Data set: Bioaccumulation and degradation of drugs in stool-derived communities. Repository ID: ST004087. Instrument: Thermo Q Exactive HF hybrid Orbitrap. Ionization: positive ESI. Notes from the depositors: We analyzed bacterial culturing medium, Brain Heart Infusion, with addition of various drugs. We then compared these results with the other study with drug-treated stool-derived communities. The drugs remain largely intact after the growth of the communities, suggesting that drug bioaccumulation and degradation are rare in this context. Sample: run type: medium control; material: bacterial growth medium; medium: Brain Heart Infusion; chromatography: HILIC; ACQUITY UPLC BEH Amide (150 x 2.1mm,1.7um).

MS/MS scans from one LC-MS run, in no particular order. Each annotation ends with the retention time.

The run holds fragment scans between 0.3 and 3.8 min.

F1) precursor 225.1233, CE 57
56.0500 (7, C3H6N+ (loss of C8H11NO3)), 67.0548 (5, C5H7+ (loss of C6H10N2O3)), 84.0812 (100, C5H10N+ (loss of C6H7NO3)), 96.0448 (22, C5H6NO+ (loss of C6H11NO2)), 130.0864 (33, C6H12NO2+ (loss of C5H5NO)), 225.1233 (41, C11H17N2O3+ (precursor))
Which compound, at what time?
Ion formula C11H17N2O3+; adduct and structure open. Retention 2.9 min.
Chance of each structure: 2-amino-6-(3-hydroxypyridin-1-ium-1-yl)hexanoic acid, NC(CCCC[n+]1cccc(O)c1)C(=O)O as [M]+: 0.30 | NC(CCCCn1ccc(=O)cc1)C(=O)O as [M+H]+ (in silico): 0.04 | other: 0.66

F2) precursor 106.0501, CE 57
60.0450 (100, C2H6NO+ (loss of CH2O2)), 88.0397 (14, C3H6NO2+ (loss of H2O)), 106.0502 (4, C3H8NO3+ (precursor))
Identity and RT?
Best structure, with high confidence: SERINE, NC(CO)C(=O)O (C3H7NO3, [M+H]+). Retention 2.8 min.
Chance of each structure for C3H7NO3 [M+H]+: SERINE, NC(CO)C(=O)O: 0.92 | other: 0.08

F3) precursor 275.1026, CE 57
94.0655 (26, C6H8N+ (loss of C8H7NO4)), 96.0447 (4), 110.0603 (10, C6H8NO+ (loss of C8H7NO3)), 138.0550 (100, C7H8NO2+ (loss of C7H7NO2))
Annotation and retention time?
Ion formula C14H15N2O4+; adduct and structure open. Retention 2.5 min.

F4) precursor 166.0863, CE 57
79.0548 (4, C6H7+ (loss of C3H5NO2)), 91.0547 (5, C7H7+ (loss of C2H5NO2)), 95.0495 (5, C6H7O+ (loss of C3H5NO)), 103.0546 (28, C8H7+ (loss of CH5NO2)), 120.0810 (100, C8H10N+ (loss of CH2O2)), 124.0870 (5), 166.0858 (6, C9H12NO2+ (precursor))
Which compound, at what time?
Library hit: Phenylalanine; C9H11NO2; [M+H]+; NC(Cc1ccccc1)C(=O)O. Retention 2.3 min.

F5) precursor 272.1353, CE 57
70.0293 (25, C3H4NO+), 70.0657 (13, C4H8N+), 71.0496 (16, C4H7O+), 87.0556 (3, C3H7N2O+ (loss of C7H11N3O3)), 96.0447 (4, C5H6NO+ (loss of C5H12N4O3)), 115.0504 (14, C4H7N2O2+ (loss of C6H11N3O2)), 115.0868 (5, C5H11N2O+ (loss of C5H7N3O3)), 139.0866 (4, C7H11N2O+ (loss of C3H7N3O3)), 167.0813 (3, C8H11N2O2+ (loss of C2H7N3O2)), 185.0921 (6, C8H13N2O3+ (loss of C2H5N3O)), 212.1031 (3, C9H14N3O3+ (loss of CH4N2O)), 213.0869 (12, C9H13N2O4+ (loss of CH5N3)), 255.1084 (4), 272.1353 (100, C10H18N5O4+ (precursor))
Annotation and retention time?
C10H18N5O4+; most likely C10H17N5O4 as [M+H]+. No structure assigned. Class: Carboxylic acids and derivatives. Retention 2.9 min.

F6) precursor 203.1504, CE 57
57.0453 (3, C2H5N2+ (loss of C6H14N2O2)), 70.0656 (100, C4H8N+ (loss of C4H11N3O2)), 71.0609 (39, C3H7N2+ (loss of C5H12N2O2)), 72.0813 (3, C4H10N+ (loss of C4H9N3O2)), 88.0873 (12, C3H10N3+ (loss of C5H9NO2)), 115.0868 (9, C5H11N2O+ (loss of C3H8N2O)), 116.0708 (34, C5H10NO2+ (loss of C3H9N3)), 133.0973 (11, C5H13N2O2+ (loss of C3H6N2)), 158.1288 (9, C7H16N3O+ (loss of CH3NO)), 172.1081 (20, C7H14N3O2+ (loss of CH5N)), 203.1503 (58, C8H19N4O2+ (precursor))
Annotation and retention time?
Level 2: Symmetric dimethylarginine | C8H18N4O2 | [M+H]+ | CN=C(NC)NCCCC(N)C(=O)O. (Organic acids and derivatives / Carboxylic acids and derivatives). Retention 2.8 min.

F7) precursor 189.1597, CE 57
56.0500 (7, C3H6N+ (loss of C6H15NO2)), 60.0813 (22, C3H10N+ protonated trimethylamine), 67.0547 (7, C5H7+ (loss of C4H14N2O2)), 84.0812 (100, C5H10N+ (loss of C4H11NO2)), 130.0863 (37, C6H12NO2+ (loss of C3H9N)), 189.1597 (35, C9H21N2O2+ (precursor))
Identity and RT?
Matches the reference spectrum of Nepsilon,nepsilon,nepsilon-trimethyllysine. Formula C9H20N2O2, ion [M+H]+, structure C[N+](C)(C)CCCCC(N)C(=O)[O-]. Retention 2.9 min.

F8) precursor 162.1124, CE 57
57.0340 (2, C3H5O+ (loss of C4H11NO2)), 58.0656 (4, C3H8N+ (loss of C4H8O3)), 59.0735 (3), 60.0813 (30, C3H10N+ (loss of C4H6O3)), 85.0288 (13, C4H5O2+ (loss of C3H11NO)), 102.0917 (11, C5H12NO+ (loss of C2H4O2)), 103.0393 (34, C4H7O3+ (loss of C3H9N)), 113.9854 (1), 162.1125 (100, C7H16NO3+ (precursor))
Which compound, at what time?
Ion formula C7H16NO3+; adduct and structure open. Class: Organonitrogen compounds. Retention 2.6 min.

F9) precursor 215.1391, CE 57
53.0392 (4, C4H5+ (loss of C6H14N2O3)), 58.0656 (3), 70.0656 (5, C4H8N+ (loss of C6H11NO3)), 72.0813 (100, C4H10N+ (loss of C6H9NO3)), 95.0495 (10, C6H7O+ (loss of C4H12N2O2)), 96.0528 (11), 106.0484 (5), 141.0005 (6), 142.0038 (9), 158.0271 (5), 159.0305 (7), 169.1338 (4, C9H17N2O+ (loss of CH2O2)), 215.1400 (35, C10H19N2O3+ (precursor))
Which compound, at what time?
C10H19N2O3+; most likely C10H18N2O3 as [M+H]+. No structure assigned. Class: Carboxylic acids and derivatives. Retention 2.6 min.
Chance of each structure for C10H18N2O3 [M+H]+: CC(C(=O)N1CCCC1C(=O)O)N(C)C: 0.27 | Valylproline, CC(C)C(N)C(=O)N1CCCC1C(=O)O: 0.04 | other: 0.69

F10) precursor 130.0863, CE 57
56.0501 (6, C3H6N+ (loss of C3H6O2)), 84.0812 (100, C5H10N+ (loss of CH2O2)), 130.0864 (19, C6H12NO2+ (precursor))
What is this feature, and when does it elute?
Ion formula C6H12NO2+; adduct and structure open. Class: Carboxylic acids and derivatives. Retention 2.9 min.

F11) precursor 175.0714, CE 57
57.0340 (4, C3H5O+ (loss of C3H6N2O3)), 61.0402 (72), 69.0340 (8, C4H5O+ (loss of C2H6N2O3)), 70.0292 (9, C3H4NO+ (loss of C3H7NO3)), 71.0133 (11, C3H3O2+ (loss of C3H8N2O2)), 85.0289 (44, C4H5O2+ (loss of C2H6N2O2)), 97.0288 (48, C5H5O2+ (loss of CH6N2O2)), 98.9845 (7), 114.0556 (3, C5H8NO2+ (loss of CH3NO2)), 114.0663 (12), 115.0392 (52, C5H7O3+ (loss of CH4N2O)), 175.0714 (100, C6H11N2O4+ (precursor))
What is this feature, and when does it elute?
Ion formula C6H11N2O4+; adduct and structure open. Retention 2.4 min.
Chance of each structure: [(3R,4S,5R)-3,4-dihydroxy-5-(hydroxymethyl)oxolan-2-yl]urea, NC(=O)NC1OC(CO)C(O)C1O as [M+H-H2O]+: 0.30 | NC1=NC2OC(CO)C(O)C2O1 as [M+H]+: 0.17 | NC1=NC2OCC(O)C(O)C2O1 as [M+H]+: 0.08 | NC1=NC2OCC(O)(CO)C2O1 as [M+H]+: 0.07 | O=C1NC2OC(CO)C(O)C2N1 as [M+H]+: 0.03 | other: 0.35

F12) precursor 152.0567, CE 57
55.0297 (3, C2H3N2+ (loss of C3H3N3O)), 58.0657 (2), 80.0247 (2, C3H2N3+ (loss of C2H4N2O)), 82.0404 (3, C3H4N3+ (loss of C2H2N2O)), 107.0349 (1, C4H3N4+ (loss of CH3NO)), 109.0513 (1, C4H5N4+ (loss of HNCO)), 110.0353 (9, C4H4N3O+ (loss of CH2N2)), 128.0457 (9), 134.0462 (2, C5H4N5+ (loss of H2O)), 135.0303 (5, C5H3N4O+ (loss of NH3)), 152.0569 (100, C5H6N5O+ (precursor))
Which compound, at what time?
Ion formula C5H6N5O+; adduct and structure open. Retention 2.2 min.

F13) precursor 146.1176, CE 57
55.0549 (80, C4H7+ (loss of C3H9NO2)), 58.0657 (4, C3H8N+ (loss of C4H8O2)), 59.0497 (17, C3H7O+ (loss of C4H9NO)), 59.9309 (3), 83.0498 (23, C5H7O+ (loss of C2H9NO)), 84.0813 (51, C5H10N+ (loss of C2H6O2)), 87.0444 (12, C4H7O2+ (loss of C3H9N)), 100.0759 (5, C5H10NO+ (loss of C2H6O)), 100.1122 (6, C6H14N+ (loss of CH2O2)), 101.0601 (76, C5H9O2+ (loss of C2H7N)), 110.0967 (5, C7H12N+ (loss of 2 H2O)), 128.1073 (31, C7H14NO+ (loss of H2O)), 146.1177 (100, C7H16NO2+ (precursor))
What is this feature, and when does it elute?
Ion formula C7H16NO2+; adduct and structure open. Retention 2.2 min.

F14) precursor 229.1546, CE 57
58.0657 (9, C3H8N+ (loss of C8H13NO3)), 60.0813 (7, C3H10N+ (loss of C8H11NO3)), 68.0500 (2), 70.0656 (49, C4H8N+ (loss of C7H13NO3)), 96.0812 (5, C6H10N+ (loss of C5H11NO3)), 114.0552 (4, C5H8NO2+ (loss of C6H13NO)), 124.0757 (4, C7H10NO+ (loss of C4H11NO2)), 142.0863 (31, C7H12NO2+ (loss of C4H9NO)), 229.1547 (100, C11H21N2O3+ (precursor))
What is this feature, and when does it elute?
Ion formula C11H21N2O3+; adduct and structure open. Class: Carboxylic acids and derivatives. Retention 2.6 min.
Chance of each structure for C11H20N2O3 [M]+: Tmap, CC(C(=O)N1CCCC1C(=O)[O-])[N+](C)(C)C: 0.30 | other: 0.70

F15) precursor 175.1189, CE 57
60.0562 (28), 70.0656 (100, C4H8N+ (loss of C2H7N3O2)), 72.0813 (3, C4H10N+ (loss of C2H5N3O2)), 84.0812 (20), 98.9845 (6), 112.0876 (3, C5H10N3+ (loss of CH5NO2)), 116.0708 (24, C5H10NO2+ (loss of CH5N3)), 130.0863 (8), 130.0977 (10, C5H12N3O+ (loss of CH3NO)), 158.0927 (7, C6H12N3O2+ (loss of NH3)), 175.1190 (43, C6H15N4O2+ (precursor))
Which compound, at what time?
Neutral formula C6H14N4O2 ([M+H]+); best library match Arginine, SMILES N=C(N)NCCCC(N)C(=O)O. Stereochemistry is not determined. Retention 3.0 min.

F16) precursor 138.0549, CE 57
53.0391 (2, C4H5+ (loss of C3H3NO2)), 65.0391 (6, C5H5+ (loss of C2H3NO2)), 67.0547 (2, C5H7+ (loss of C2HNO2)), 79.0420 (2), 92.0498 (5, C6H6N+ (loss of CH2O2)), 93.0577 (3, C6H7N+•), 94.0654 (19, C6H8N+ (loss of CO2)), 96.0447 (6, C5H6NO+ (loss of C2H2O)), 110.0604 (13, C6H8NO+ (loss of CO)), 138.0550 (100, C7H8NO2+ (precursor))
What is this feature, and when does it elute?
Ion formula C7H8NO2+; adduct and structure open. Class: Pyridines and derivatives. Retention 2.5 min.

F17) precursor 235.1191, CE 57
56.0501 (3, C3H6N+ (loss of C8H9N3O2)), 70.0656 (21, C4H8N+ pyrrolinium (proline/pyrrolidine immonium)), 81.0451 (7, C4H5N2+ (loss of C7H10N2O2)), 82.0530 (13), 83.0608 (14, C4H7N2+ (loss of C7H8N2O2)), 93.0451 (9, C5H5N2+ (loss of C6H10N2O2)), 110.0715 (47, C5H8N3+ histidine immonium), 162.1026 (6, C9H12N3+ (loss of C2H3NO2)), 166.0612 (3, C7H8N3O2+ (loss of C4H7N)), 207.1239 (3, C10H15N4O+ (loss of CO)), 217.1087 (2, C11H13N4O+ (loss of H2O)), 235.1189 (100, C11H15N4O2+ (precursor))
Identity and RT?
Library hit: Cyclo(his-pro); C11H14N4O2; [M+H]+; O=C1NC(Cc2cnc[nH]2)C(=O)N2CCCC12. (Carboxylic acids and derivatives). Retention 2.1 min.

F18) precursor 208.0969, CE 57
92.0498 (15, C6H6N+ (loss of C5H8O3)), 106.0657 (6, C7H8N+ (loss of C4H6O3)), 107.0733 (66, C7H9N+•), 134.0604 (5, C8H8NO+ (loss of C3H6O2)), 162.0914 (10, C10H12NO+ (loss of CH2O2)), 190.0864 (15, C11H12NO2+ (loss of H2O)), 208.0969 (100, C11H14NO3+ (precursor))
What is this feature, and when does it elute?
C11H14NO3+; most likely C11H13NO3 as [M+H]+. No structure assigned. Retention 2.2 min.

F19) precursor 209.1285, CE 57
56.0501 (8, C3H6N+ (loss of C8H11NO2)), 67.0548 (5, C5H7+ (loss of C6H10N2O2)), 80.0499 (23, C5H6N+ (loss of C6H11NO2)), 84.0812 (100, C5H10N+ (loss of C6H7NO2)), 130.0864 (31, C6H12NO2+ (loss of C5H5N)), 209.1288 (25, C11H17N2O2+ (precursor))
Identity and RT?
Ion formula C11H17N2O2+; adduct and structure open. Class: Carboxylic acids and derivatives. Retention 2.9 min.

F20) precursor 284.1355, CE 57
68.0500 (13, C4H6N+), 81.0452 (8, C4H5N2+), 84.0808 (5, C5H10N+), 110.0715 (100, C5H8N3+ (loss of C6H10N2O4)), 144.1014 (5, C7H14NO2+ (loss of C4H4N4O2)), 156.0768 (18, C6H10N3O2+ (loss of C5H8N2O2)), 267.1082 (7), 284.1348 (82, C11H18N5O4+ (precursor))
Identity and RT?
C11H18N5O4+; most likely C11H17N5O4 as [M+H]+. No structure assigned. Retention 2.8 min.

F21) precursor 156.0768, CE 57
57.0454 (6, C2H5N2+ (loss of C4H5NO2)), 58.0658 (13, C3H8N+ (loss of C3H2N2O2)), 68.0502 (9, C4H6N+ (loss of C2H4N2O2)), 69.0452 (5, C3H5N2+ (loss of C3H5NO2)), 69.0704 (3), 95.0609 (10, C5H7N2+ (loss of CH3NO2)), 96.0561 (49, C4H6N3+ (loss of C2H4O2)), 110.0716 (100, C5H8N3+ (loss of CH2O2)), 128.0821 (4, C5H10N3O+ (loss of CO)), 138.0663 (37, C6H8N3O+ (loss of H2O)), 138.1029 (4), 156.0770 (50, C6H10N3O2+ (precursor))
Annotation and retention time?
C6H10N3O2+; most likely C6H9N3O2 as [M+H]+. No structure assigned. Retention 2.5 min.

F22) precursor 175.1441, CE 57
56.0500 (7, C3H6N+ (loss of C5H13NO2)), 67.0547 (6, C5H7+ (loss of C3H12N2O2)), 84.0812 (100, C5H10N+ (loss of C3H9NO2)), 130.0863 (33, C6H12NO2+ (loss of C2H7N)), 130.1226 (9, C7H16NO+ (loss of CH3NO)), 175.1441 (29, C8H19N2O2+ (precursor))
Annotation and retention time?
N6,N6-Dimethyllysine, C8H18N2O2, [M+H]+, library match (level 2). SMILES C(=O)(O)C(N)CCCCN(C)C. Class: Carboxylic acids and derivatives. Retention 2.9 min.

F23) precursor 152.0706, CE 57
53.0391 (1, C4H5+ (loss of C4H5NO2)), 65.0392 (3, C5H5+ (loss of C3H5NO2)), 67.0546 (1, C5H7+ (loss of C3H3NO2)), 79.0547 (2, C6H7+ (loss of C2H3NO2)), 92.0498 (2, C6H6N+ (loss of C2H4O2)), 93.0577 (2, C6H7N+•), 95.0496 (3, C6H7O+ (loss of C2H3NO)), 106.0655 (3, C7H8N+ (loss of CH2O2)), 107.0733 (2, C7H9N+•), 108.0811 (11, C7H10N+ (loss of CO2)), 110.0604 (2, C6H8NO+ (loss of C2H2O)), 110.0713 (1), 124.0760 (9, C7H10NO+ (loss of CO)), 152.0707 (100, C8H10NO2+ (precursor))
Identity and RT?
Ion formula C8H10NO2+; adduct and structure open. Class: Pyridines and derivatives. Retention 2.3 min.
Chance of each structure: 2,6-dimethylpyridine-4-carboxylic acid, Cc1cc(C(=O)O)cc(C)n1 as [M+H]+: 0.17 | 1,5-dimethylpyridin-1-ium-3-carboxylic acid, Cc1cc(C(=O)O)c[n+](C)c1 as [M]+: 0.05 | other: 0.78

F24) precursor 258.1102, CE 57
56.0500 (3, C3H6N+), 60.0813 (12, C3H10N+ (loss of C5H11O6P)), 71.0735 (13), 86.0968 (25, C5H12N+ (loss of C3H9O6P)), 98.9845 (21, H4O4P+ (loss of C8H17NO2)), 104.1073 (100, C5H14NO+ (loss of C3H7O5P)), 125.0000 (25, C2H6O4P+ (loss of C6H15NO2)), 184.0733 (12, C5H15NO4P+ (loss of C3H6O2)), 258.1103 (51, C8H21NO6P+ (precursor))
Annotation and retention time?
Glycero-3-phosphocholine, C8H20NO6P, [M+H]+, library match (level 2). SMILES C[N+](C)(C)CCOP(=O)([O-])OCC(O)CO. (Lipids and lipid-like molecules / Glycerophospholipids). Retention 2.8 min.

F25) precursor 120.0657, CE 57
56.0501 (76, C3H6N+ (loss of CH2O2 + H2O)), 57.0342 (5, C3H5O+ (loss of CH5NO2)), 65.0393 (10), 72.0562 (6), 74.0606 (100, C3H8NO+ (loss of CH2O2)), 78.0441 (7), 84.0449 (5, C4H6NO+ (loss of 2 H2O)), 102.0554 (26, C4H8NO2+ (loss of H2O)), 103.0395 (3), 120.0659 (9, C4H10NO3+ (precursor))
Identity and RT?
C4H10NO3+; most likely C4H9NO3 as [M+H]+. No structure assigned. Class: Carboxylic acids and derivatives. Retention 2.7 min.
Chance of each structure for C4H9NO3 [M+H]+: threonine, CC(O)C(N)C(=O)O: 0.16 | other: 0.84

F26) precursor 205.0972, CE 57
91.0546 (18, C7H7+ (loss of C4H6N2O2)), 115.0545 (16, C9H7+ (loss of C2H6N2O2)), 117.0575 (14, C8H7N+•), 118.0653 (43, C8H8N+ (loss of C3H5NO2)), 130.0654 (6, C9H8N+ indolylmethyl (quinolinium)), 132.0806 (9, C9H10N+ (loss of C2H3NO2)), 142.0653 (5, C10H8N+ (loss of CH5NO2)), 143.0730 (14, C10H9N+•), 144.0807 (13, C10H10N+ (loss of CH3NO2)), 146.0601 (67, C9H8NO+ (loss of C2H5NO)), 149.0235 (20), 159.0917 (8, C10H11N2+ tryptophan immonium), 188.0707 (100, C11H10NO2+ (loss of NH3)), 205.0974 (5, C11H13N2O2+ (precursor))
Annotation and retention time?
Level 2: Tryptophan | C11H12N2O2 | [M+H]+ | NC(Cc1c[nH]c2ccccc12)C(=O)O. Retention 2.3 min.

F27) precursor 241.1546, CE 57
58.0657 (23, C3H8N+ (loss of C9H13NO3)), 70.0657 (4, C4H8N+ (loss of C8H13NO3)), 84.0812 (9, C5H10N+ (loss of C7H11NO3)), 98.0965 (1, C6H12N+ (loss of C6H9NO3)), 128.1071 (3, C7H14NO+ (loss of C5H7NO2)), 144.1017 (1), 196.0969 (3, C10H14NO3+ (loss of C2H7N)), 241.1546 (100, C12H21N2O3+ (precursor))
Identity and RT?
Ion formula C12H21N2O3+; adduct and structure open. Class: Carboxylic acids and derivatives. Retention 2.6 min.
Chance of each structure: N,N-dimethyl-prolyl-proline, C[N+]1(C)CCCC1C(=O)N1CCCC1C(=O)O as [M]+: 0.30 | CN(C)CCC=CC(=O)N1CCCC1C(=O)O as [M+H]+ (in silico): 0.03 | other: 0.67

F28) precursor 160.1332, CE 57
55.0548 (26, C4H7+ (loss of C4H11NO2)), 58.0657 (2), 59.0497 (6, C3H7O+ (loss of C5H11NO)), 60.0814 (31, C3H10N+ (loss of C5H8O2)), 83.0496 (8, C5H7O+ (loss of C3H11NO)), 101.0601 (45, C5H9O2+ (loss of C3H9N)), 160.1333 (100, C8H18NO2+ (precursor))
Annotation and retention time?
Ion formula C8H18NO2+; adduct and structure open. Retention 2.1 min.

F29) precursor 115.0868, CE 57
70.0657 (100, C4H8N+ (loss of CH3NO)), 97.0765 (6, C5H9N2+ (loss of H2O)), 115.0869 (12, C5H11N2O+ (precursor))
Identity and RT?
Ion formula C5H11N2O+; adduct and structure open. Class: Carboxylic acids and derivatives. Retention 2.4 min.
Chance of each structure: 3-aminopiperidin-2-one, NC1CCCNC1=O as [M+H]+: 0.34 | Ornithine, NCCCC(N)C(=O)O as [M+H-H2O]+: 0.28 | prolinamide, NC(=O)C1CCCN1 as [M+H]+: 0.07 | other: 0.31

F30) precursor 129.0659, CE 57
56.0501 (7, C3H6N+ (loss of C2H3NO2)), 84.0449 (100, C4H6NO+ (loss of CH3NO)), 111.0556 (6, C5H7N2O+ (loss of H2O)), 129.0666 (5, C5H9N2O2+ (precursor))
What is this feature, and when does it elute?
Ion formula C5H9N2O2+; adduct and structure open. Retention 2.2 min.
Chance of each structure: Glutamine, NC(=O)CCC(N)C(=O)O as [M+H-H2O]+: 0.30 | Pyroglutamic acid amide, NC(=O)C1CCC(=O)N1 as [M+H]+: 0.20 | Isoglutamine, NC(=O)C(N)CCC(=O)O as [M+H-H2O]+: 0.04 | 6-aminopiperidine-2,3-dione, NC1CCC(=O)C(=O)N1 as [M+H]+: 0.03 | other: 0.43

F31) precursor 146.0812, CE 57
67.0422 (6), 82.0656 (67, C5H8N+ (loss of CH2O2 + H2O)), 87.0444 (3), 100.0760 (100, C5H10NO+ (loss of CH2O2)), 128.0710 (3), 146.0812 (44, C6H12NO3+ (precursor))
Annotation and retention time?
Ion formula C6H12NO3+; adduct and structure open. Class: Carboxylic acids and derivatives. Retention 2.6 min.
